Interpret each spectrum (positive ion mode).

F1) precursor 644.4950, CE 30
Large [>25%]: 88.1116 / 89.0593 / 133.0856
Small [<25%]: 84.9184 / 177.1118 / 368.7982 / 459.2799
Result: Ion formula C32H70NO11+; adduct and structure open. Class: Organooxygen compounds. RT 1250 s.

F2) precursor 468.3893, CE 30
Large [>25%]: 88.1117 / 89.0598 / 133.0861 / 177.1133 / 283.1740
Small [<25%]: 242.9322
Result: Ion formula C24H54NO7+; adduct and structure open. RT 1249 s.

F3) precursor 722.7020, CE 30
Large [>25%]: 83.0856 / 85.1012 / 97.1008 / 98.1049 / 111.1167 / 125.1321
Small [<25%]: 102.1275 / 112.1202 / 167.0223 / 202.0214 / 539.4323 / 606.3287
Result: Tentative composition C46H92NO4+. RT 1244 s.

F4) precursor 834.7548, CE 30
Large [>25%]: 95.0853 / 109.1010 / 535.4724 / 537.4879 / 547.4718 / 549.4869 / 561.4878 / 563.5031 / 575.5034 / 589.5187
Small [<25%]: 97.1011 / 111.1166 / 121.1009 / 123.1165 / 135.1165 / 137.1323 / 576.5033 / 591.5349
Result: [M+NH4]+ of TG 49:2, C52H96O6 (rule-based lipid annotation). Only the total of carbons and double bonds is known. RT 1249 s.

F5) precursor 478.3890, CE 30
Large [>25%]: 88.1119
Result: Ion formula C29H52NO4+; adduct and structure open. Class: Steroids and steroid derivatives. RT 1247 s.

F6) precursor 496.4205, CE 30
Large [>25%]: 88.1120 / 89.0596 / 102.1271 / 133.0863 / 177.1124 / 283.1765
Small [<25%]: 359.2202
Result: Ion formula C26H58NO7+; adduct and structure open. RT 1248 s.

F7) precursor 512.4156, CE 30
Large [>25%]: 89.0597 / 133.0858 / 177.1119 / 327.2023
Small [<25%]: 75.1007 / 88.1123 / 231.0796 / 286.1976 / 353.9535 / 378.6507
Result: Ion formula C26H58NO8+; adduct and structure open. Class: Organooxygen compounds. RT 1248 s.

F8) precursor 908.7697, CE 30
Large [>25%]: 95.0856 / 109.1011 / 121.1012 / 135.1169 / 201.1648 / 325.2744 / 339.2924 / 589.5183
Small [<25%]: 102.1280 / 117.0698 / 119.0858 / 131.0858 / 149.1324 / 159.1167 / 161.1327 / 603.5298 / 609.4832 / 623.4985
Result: Ion formula C58H102NO6+; adduct and structure open. RT 1244 s.

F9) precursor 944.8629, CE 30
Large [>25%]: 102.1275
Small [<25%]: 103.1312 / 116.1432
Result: No confident match or formula. RT 1249 s.

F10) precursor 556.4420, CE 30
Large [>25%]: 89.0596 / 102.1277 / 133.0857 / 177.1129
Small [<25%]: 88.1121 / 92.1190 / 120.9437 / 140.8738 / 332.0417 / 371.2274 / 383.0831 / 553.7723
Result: Main product ions: 371.2274 C16H35O9+, 133.0857 C6H13O3+, 89.0596 C4H9O2+. Ion formula C28H62NO9+; adduct and structure open. Class: Organooxygen compounds. RT 1245 s.

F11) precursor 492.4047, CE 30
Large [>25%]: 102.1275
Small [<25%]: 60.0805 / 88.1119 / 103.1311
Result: Tentative composition C30H54NO4+. RT 1247 s.

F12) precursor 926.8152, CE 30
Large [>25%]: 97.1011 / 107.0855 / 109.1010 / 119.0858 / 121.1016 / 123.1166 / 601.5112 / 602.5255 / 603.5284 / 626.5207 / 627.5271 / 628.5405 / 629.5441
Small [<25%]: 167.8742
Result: Tentative composition C59H108NO6+. RT 1246 s.

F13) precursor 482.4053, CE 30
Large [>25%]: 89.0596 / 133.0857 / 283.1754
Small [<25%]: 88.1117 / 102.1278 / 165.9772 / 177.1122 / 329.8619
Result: Likely formula C25H52O7 ([M+NH4]+, ion C25H56NO7+). Class: Organooxygen compounds. RT 1248 s.
Chance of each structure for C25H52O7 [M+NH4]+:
- CCCCCCCCCCCCCOCCOCCOCCOCCOCCOCCO (0.28)
- CCCCCCCCCCCC(C)OCCOCCOCCOCCOCCOCCO (in silico) (0.06)
- none of these (0.66)

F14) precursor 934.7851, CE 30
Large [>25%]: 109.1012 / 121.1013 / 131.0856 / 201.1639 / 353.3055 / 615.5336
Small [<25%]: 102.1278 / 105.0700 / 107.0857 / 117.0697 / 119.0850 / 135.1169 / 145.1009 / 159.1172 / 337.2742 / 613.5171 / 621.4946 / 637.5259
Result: Assigned ions: 615.5336 C40H71O4+, 201.1639 C15H21+, 131.0856 C10H11+, 121.1013 C9H13+. Ion formula C60H104NO6+; adduct and structure open. RT 1244 s.

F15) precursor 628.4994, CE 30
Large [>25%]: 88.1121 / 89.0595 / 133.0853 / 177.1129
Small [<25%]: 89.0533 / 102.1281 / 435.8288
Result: Ion formula C32H70NO10+; adduct and structure open. Class: Organooxygen compounds. RT 1252 s.

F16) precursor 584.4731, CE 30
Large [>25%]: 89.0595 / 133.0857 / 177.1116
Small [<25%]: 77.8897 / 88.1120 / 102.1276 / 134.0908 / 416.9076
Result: Ion formula C30H66NO9+; adduct and structure open. Class: Organooxygen compounds. RT 1250 s.

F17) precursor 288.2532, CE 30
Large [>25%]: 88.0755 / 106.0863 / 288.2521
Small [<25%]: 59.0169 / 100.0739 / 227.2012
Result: Fragments: 106.0863 C4H12NO2+, 88.0755 C4H10NO+. [M+H]+ of C16H33NO3: Lauryl diethanolamide, CCCCCCCCCCCC(=O)N(CCO)CCO, or an isomer much like it. Class: Fatty Acyls. RT 1252 s.
Chance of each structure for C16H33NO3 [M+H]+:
- Lauryl diethanolamide, CCCCCCCCCCCC(=O)N(CCO)CCO (0.16)
- none of these (0.84)

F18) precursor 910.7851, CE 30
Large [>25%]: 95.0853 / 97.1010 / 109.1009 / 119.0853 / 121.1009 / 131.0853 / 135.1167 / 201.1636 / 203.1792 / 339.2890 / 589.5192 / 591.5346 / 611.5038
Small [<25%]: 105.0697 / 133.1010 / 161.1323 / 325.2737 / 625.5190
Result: [M+NH4]+ of TG 55:6, C58H100O6 (rule-based lipid annotation). RT 1250 s.

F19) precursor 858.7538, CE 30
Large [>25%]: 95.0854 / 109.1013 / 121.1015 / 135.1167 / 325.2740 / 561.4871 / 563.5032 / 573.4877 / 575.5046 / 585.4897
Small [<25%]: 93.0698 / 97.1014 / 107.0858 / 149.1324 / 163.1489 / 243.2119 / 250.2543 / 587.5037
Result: Peaks explained: 573.4877 C37H65O4+, 95.0854 C7H11+. triacylglycerol; TG 51:4; C54H96O6; [M+NH4]+. Only the total of carbons and double bonds is known. RT 1250 s.

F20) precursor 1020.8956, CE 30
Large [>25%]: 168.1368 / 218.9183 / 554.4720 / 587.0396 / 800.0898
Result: Unassigned. RT 1251 s.

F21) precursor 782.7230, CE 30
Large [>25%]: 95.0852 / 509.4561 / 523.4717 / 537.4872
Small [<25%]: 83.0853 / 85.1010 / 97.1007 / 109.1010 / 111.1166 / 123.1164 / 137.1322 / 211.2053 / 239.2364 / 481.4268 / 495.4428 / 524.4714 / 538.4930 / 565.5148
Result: [M+NH4]+ of TG 45:0, C48H92O6 (rule-based lipid annotation). RT 1249 s.

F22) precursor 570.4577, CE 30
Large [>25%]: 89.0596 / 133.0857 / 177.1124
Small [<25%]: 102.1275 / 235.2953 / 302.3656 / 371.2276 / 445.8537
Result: Fragments: 177.1124 C8H17O4+, 133.0857 C6H13O3+, 89.0596 C4H9O2+. Likely formula C29H60O9 ([M+NH4]+, ion C29H64NO9+). RT 1249 s.
Chance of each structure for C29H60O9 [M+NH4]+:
- CCCCCCCCCCCC(C)OCCOCCOCCOCCOCCOCCOCCOCCO (0.26)
- CCCCCCCCCCCCCOCCOCCOCCOCCOCCOCCOCCOCCO (0.14)
- CCCCCCCCCCC(CC)OCCOCCOCCOCCOCCOCCOCCOCCO (in silico) (0.04)
- CCCCCCC(CCCCCC)OCCOCCOCCOCCOCCOCCOCCOCCO (in silico) (0.03)
- none of these (0.53)

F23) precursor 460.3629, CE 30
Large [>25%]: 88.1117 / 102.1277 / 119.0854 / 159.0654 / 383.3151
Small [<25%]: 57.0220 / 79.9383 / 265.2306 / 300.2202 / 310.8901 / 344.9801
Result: Ion formula C25H50NO6+; adduct and structure open. RT 1246 s.

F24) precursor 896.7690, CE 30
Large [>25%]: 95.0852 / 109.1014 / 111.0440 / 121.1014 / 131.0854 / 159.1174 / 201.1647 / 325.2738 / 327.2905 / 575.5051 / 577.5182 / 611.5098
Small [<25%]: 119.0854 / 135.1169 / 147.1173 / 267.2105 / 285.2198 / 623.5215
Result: Ion formula C57H102NO6+; adduct and structure open. RT 1250 s.

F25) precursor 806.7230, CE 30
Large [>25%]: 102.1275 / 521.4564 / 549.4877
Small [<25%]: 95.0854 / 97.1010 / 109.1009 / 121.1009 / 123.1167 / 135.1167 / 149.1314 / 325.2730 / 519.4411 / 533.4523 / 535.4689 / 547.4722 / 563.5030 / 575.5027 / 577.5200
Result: Ion formula C50H96NO6+; adduct and structure open. RT 1244 s.

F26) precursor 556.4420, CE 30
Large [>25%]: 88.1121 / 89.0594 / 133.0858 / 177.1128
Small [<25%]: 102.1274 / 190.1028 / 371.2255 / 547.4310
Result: Fragments: 133.0858 C6H13O3+, 89.0594 C4H9O2+. Ion formula C28H62NO9+; adduct and structure open. RT 1252 s.

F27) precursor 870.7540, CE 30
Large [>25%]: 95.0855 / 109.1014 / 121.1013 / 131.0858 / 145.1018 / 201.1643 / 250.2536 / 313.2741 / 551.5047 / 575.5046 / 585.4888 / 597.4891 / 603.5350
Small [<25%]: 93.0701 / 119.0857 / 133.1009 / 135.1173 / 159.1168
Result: Ion formula C55H100NO6+; adduct and structure open. RT 1247 s.

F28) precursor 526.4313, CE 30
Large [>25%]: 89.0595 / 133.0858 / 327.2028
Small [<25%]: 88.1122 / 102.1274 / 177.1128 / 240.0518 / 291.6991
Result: Likely formula C27H56O8 ([M+NH4]+, ion C27H60NO8+). RT 1248 s.
Chance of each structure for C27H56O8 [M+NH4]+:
- CCCCCCCCCCCCCOCCOCCOCCOCCOCCOCCOCCO (0.19)
- CCCCCCCCCCCC(C)OCCOCCOCCOCCOCCOCCOCCO (in silico) (0.10)
- none of these (0.71)

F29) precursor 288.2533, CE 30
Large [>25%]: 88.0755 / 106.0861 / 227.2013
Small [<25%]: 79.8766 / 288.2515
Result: Peaks explained: 106.0861 C4H12NO2+, 88.0755 C4H10NO+. [M+H]+ of C16H33NO3: Lauryl diethanolamide, CCCCCCCCCCCC(=O)N(CCO)CCO, or an isomer much like it. RT 1246 s.
Chance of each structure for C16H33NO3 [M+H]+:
- Lauryl diethanolamide, CCCCCCCCCCCC(=O)N(CCO)CCO (0.16)
- none of these (0.84)

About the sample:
Sample origin: Caenorhabditis elegans
MS platform: Thermo Orbitrap ID-X Tribrid
Time: day 1 adult
Material: whole worms (day 1 adults)
Medium: NGM plates with OP50, 51 mM NaCl
Genotype: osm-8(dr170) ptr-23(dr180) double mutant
Method: positive mode lipidomics, C18
Sample: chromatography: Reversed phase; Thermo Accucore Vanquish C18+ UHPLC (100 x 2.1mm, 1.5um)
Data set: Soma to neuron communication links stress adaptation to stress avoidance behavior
